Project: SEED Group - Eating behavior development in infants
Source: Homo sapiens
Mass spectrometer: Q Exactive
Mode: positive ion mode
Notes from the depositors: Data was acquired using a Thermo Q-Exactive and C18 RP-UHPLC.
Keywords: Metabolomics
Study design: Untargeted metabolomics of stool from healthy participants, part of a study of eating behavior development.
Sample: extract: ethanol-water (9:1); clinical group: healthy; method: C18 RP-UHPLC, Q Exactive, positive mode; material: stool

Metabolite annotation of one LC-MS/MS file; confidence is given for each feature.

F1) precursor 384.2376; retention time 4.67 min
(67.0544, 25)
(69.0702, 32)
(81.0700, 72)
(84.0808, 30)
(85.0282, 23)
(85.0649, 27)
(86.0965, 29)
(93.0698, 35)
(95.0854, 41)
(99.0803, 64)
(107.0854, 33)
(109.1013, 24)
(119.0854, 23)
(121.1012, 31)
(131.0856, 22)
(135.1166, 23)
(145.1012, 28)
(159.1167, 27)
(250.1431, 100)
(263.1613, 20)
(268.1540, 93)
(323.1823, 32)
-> Best ion formula, uncertain: C20H34NO6+. (p = 0.83)

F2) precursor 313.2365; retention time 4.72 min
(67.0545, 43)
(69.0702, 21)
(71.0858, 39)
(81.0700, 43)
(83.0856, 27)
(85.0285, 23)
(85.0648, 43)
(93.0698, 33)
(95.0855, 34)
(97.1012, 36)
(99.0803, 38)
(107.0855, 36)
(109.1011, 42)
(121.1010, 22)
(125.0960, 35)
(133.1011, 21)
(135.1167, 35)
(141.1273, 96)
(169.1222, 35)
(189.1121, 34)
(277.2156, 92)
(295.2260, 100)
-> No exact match. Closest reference: FA 18:2;O ([M+H]+ 297.2424), shifted by +15.9949 (+O). Likely C18H32O4, observed as [M+H]+. Treat the relationship as a lead only.

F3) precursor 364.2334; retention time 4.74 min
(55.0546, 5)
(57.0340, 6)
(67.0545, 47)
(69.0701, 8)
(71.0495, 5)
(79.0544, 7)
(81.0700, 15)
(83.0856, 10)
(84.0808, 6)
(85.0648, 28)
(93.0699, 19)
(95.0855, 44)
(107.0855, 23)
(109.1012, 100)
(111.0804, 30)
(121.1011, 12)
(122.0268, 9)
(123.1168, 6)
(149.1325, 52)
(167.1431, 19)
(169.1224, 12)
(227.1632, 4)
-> Ion C17H34NO7+, likely [M+NH4]+ of C17H30O7; structure open. (p = 0.99)

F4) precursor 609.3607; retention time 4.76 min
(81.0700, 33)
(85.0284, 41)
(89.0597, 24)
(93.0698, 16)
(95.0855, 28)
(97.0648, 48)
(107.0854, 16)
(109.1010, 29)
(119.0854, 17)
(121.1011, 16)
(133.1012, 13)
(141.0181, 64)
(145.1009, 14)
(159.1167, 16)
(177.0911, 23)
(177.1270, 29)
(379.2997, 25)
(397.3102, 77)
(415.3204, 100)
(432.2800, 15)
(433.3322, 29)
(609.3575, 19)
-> Ion formula C33H53O10+; adduct and structure open. (p = 0.95)

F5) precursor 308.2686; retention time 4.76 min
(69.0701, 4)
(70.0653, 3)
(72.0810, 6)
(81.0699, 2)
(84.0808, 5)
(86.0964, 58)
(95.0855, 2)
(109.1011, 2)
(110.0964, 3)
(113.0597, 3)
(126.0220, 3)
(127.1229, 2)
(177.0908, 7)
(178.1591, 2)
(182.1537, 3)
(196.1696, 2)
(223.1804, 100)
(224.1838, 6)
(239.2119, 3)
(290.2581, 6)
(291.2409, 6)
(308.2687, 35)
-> Main product ions: 223.1804 C13H23N2O+, 86.0964 C5H12N+, 72.0810 C4H10N+. Formula only (level 4): C18H33N3O, [M+H]+.
